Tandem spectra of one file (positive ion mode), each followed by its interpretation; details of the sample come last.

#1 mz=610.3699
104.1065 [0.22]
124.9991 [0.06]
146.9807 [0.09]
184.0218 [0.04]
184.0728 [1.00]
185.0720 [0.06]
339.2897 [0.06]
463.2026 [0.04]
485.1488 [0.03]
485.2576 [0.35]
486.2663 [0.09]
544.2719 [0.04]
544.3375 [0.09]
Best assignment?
Main product ions: 544.3375 C28H51NO7P+, 184.0728 C5H15NO4P+, 104.1065 C5H14NO+. Likely formula C29H56NO10P ([M+H]+, ion C29H57NO10P+). Likely class: Glycerophospholipids. (p = 0.98). RT = 6.1 min

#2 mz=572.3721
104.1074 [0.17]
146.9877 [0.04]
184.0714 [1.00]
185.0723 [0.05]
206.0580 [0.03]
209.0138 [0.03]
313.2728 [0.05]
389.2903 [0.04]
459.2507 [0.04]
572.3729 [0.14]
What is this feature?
Assigned ions: 313.2728 C19H37O3+, 104.1074 C5H14NO+. Lipid: LPC 22:4 (C30H54NO7P, [M+H]+). RT = 6.2 min

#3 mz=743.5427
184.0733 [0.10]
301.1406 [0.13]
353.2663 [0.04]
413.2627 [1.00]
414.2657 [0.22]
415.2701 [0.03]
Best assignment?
No annotation. RT = 7.1 min

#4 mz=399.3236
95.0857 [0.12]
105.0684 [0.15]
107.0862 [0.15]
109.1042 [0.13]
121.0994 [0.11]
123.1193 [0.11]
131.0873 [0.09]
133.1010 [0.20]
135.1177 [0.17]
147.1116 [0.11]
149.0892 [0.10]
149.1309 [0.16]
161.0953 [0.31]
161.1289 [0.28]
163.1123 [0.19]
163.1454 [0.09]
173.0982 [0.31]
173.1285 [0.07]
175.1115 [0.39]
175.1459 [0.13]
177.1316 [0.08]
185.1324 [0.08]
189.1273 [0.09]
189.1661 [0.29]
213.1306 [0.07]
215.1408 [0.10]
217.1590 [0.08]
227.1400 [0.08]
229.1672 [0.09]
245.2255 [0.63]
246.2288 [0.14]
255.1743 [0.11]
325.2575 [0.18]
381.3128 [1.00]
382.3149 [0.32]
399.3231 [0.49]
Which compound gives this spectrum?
Composition C27H43O2+; not identified further. Likely class: Steroids and steroid derivatives. (p = 1.00). RT = 7.3 min.
Possible structures (probability): CC(CCCC(C)(C)O)C1CCC2C3CC=C4CC(=O)C=CC4(C)C3CCC12C as [M+H]+, p=29%; CC(C)C(O)CCC(C)C1CCC2C3C=CC4=CC(=O)CCC4(C)C3CCC12C as [M+H]+, p=11%; 9,10-seco-5,7,10(19),22-cholestatetraene-1,3-diol, C=C1C(=CC=C2CCCC3(C)C2CCC3C(C)C=CCC(C)C)CC(O)CC1O as [M+H]+, p=6%; C=C(C)CCCC(C)C1CCC2C3C(O)CC4=CC(=O)CCC4(C)C3CCC12C as [M+H]+, p=3%; 7alpha,24-dihydroxycholest-4-en-3-one, CC(C)C(O)CCC(C)C1CCC2C3C(O)CC4=CC(=O)CCC4(C)C3CCC12C as [M+H-H2O]+, p=3%; something else, p=48%

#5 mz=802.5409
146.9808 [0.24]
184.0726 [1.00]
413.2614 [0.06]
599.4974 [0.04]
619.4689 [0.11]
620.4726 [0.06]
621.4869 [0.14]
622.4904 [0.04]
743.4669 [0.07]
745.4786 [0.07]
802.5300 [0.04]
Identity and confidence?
Peaks explained: 745.4786 C41H71NaO8P+, 743.4669 C41H69NaO8P+, 146.9808 C2H5NaO4P+. Composition C44H78NNaO8P+; not identified further. Likely class: Glycerophospholipids. (p = 0.94). RT = 7.6 min

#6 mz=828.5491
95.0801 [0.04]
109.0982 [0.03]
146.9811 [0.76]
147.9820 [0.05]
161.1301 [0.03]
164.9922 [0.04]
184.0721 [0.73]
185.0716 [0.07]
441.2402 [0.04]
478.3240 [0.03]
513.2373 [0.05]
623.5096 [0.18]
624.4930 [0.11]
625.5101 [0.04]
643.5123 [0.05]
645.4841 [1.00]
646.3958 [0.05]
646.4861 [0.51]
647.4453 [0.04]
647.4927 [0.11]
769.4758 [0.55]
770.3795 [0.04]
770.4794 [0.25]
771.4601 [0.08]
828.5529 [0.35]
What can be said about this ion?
Fragments: 769.4758 C43H71NaO8P+, 623.5096 C36H73NaO4P+, 146.9811 C2H5NaO4P+. Composition C46H80NNaO8P+; not identified further. Likely class: Glycerophospholipids. (p = 0.98). RT = 7.6 min

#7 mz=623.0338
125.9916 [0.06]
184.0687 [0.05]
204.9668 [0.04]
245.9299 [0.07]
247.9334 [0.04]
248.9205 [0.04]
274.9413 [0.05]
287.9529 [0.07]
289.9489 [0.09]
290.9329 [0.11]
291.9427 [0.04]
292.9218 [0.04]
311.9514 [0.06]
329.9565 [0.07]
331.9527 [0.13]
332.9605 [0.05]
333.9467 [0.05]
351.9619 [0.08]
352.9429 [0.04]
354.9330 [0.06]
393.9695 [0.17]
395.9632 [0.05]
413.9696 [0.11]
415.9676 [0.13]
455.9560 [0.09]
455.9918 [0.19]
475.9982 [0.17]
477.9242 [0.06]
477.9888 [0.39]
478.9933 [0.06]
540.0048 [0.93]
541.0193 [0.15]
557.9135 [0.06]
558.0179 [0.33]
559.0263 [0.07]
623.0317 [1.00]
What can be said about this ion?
No confident match or formula. RT = 7.7 min

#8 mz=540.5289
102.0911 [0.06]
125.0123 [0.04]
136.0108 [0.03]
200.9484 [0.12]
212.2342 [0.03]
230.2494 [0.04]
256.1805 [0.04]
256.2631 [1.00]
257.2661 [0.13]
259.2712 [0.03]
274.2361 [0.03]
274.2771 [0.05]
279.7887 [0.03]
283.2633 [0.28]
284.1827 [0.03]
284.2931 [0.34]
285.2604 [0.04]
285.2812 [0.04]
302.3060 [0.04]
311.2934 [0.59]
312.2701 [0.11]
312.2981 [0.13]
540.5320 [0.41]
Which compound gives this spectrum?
Peaks explained: 311.2934 C20H39O2+, 256.2631 C16H34NO+. Composition C34H70NO3+; not identified further. (p = 0.99). RT = 7.9 min

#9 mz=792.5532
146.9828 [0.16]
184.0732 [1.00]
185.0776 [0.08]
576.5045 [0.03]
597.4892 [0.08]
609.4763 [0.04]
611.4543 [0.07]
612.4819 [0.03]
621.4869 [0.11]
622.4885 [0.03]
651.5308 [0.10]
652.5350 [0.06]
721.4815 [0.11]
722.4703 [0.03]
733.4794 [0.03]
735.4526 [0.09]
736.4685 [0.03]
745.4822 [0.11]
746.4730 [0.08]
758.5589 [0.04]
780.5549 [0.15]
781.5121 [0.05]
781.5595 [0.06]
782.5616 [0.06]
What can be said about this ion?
Fragments: 721.4815 C41H70O8P+, 184.0732 C5H15NO4P+, 146.9828 C4H4O4P+. Composition C45H79NO8P+; not identified further. Likely class: Glycerophospholipids. (p = 0.91). RT = 8.2 min

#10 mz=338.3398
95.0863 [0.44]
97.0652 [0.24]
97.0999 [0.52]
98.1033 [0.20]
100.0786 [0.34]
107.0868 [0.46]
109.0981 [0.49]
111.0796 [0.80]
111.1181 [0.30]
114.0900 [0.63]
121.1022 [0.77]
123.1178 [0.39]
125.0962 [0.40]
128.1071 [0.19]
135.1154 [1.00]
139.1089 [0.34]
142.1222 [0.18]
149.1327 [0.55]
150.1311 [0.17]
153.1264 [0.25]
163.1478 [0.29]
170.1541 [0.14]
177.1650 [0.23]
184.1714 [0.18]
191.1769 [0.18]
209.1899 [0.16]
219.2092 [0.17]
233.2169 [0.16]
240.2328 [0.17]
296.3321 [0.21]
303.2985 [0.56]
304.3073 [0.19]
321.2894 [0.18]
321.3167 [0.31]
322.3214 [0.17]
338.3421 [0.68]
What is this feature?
Fragments: 135.1154 C10H15+, 121.1022 C9H13+, 111.0796 C7H11O+. Likely formula C22H43NO ([M+H]+, ion C22H44NO+). Likely class: Fatty Acyls. (p = 0.95). RT = 8.3 min

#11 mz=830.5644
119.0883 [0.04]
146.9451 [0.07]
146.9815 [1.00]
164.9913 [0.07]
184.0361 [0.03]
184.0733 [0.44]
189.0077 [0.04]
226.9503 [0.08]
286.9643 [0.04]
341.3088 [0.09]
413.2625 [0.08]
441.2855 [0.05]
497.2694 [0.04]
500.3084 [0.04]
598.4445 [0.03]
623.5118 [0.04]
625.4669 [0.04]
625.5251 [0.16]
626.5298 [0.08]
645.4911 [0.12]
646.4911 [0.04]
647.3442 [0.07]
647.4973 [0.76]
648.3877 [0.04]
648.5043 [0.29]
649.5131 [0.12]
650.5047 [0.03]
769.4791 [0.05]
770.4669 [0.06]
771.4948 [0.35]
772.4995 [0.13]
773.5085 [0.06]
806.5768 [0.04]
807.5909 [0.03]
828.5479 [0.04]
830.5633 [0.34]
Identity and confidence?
Fragments: 771.4948 C43H73NaO8P+, 648.5043 C37H72NNaO4P+, 146.9815 C2H5NaO4P+. [M+Na]+ of PC 38:5, C46H82NO8P. (p = 0.90). RT = 8.5 min

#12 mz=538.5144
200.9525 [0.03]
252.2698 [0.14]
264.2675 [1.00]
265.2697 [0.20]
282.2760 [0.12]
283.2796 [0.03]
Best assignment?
Main product ions: 264.2675 C18H34N+, 252.2698 C17H34N+. Cer 18:1;O2/16:0, C34H67NO3, [M+H]+ (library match). Class: ceramide. RT = 9.4 min

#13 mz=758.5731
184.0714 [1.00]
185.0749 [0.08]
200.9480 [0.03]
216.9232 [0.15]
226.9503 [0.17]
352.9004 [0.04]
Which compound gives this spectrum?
Composition C42H81NO8P+; not identified further. Likely class: Glycerophospholipids. (p = 0.97). RT = 9.9 min

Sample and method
Source given for the study: animalia
Mass spectrometer: maXis
Preparation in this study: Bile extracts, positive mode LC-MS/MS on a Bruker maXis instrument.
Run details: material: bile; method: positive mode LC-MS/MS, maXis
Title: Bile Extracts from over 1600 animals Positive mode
Keywords: Bile Acids, Animals, Bile Salts
Repository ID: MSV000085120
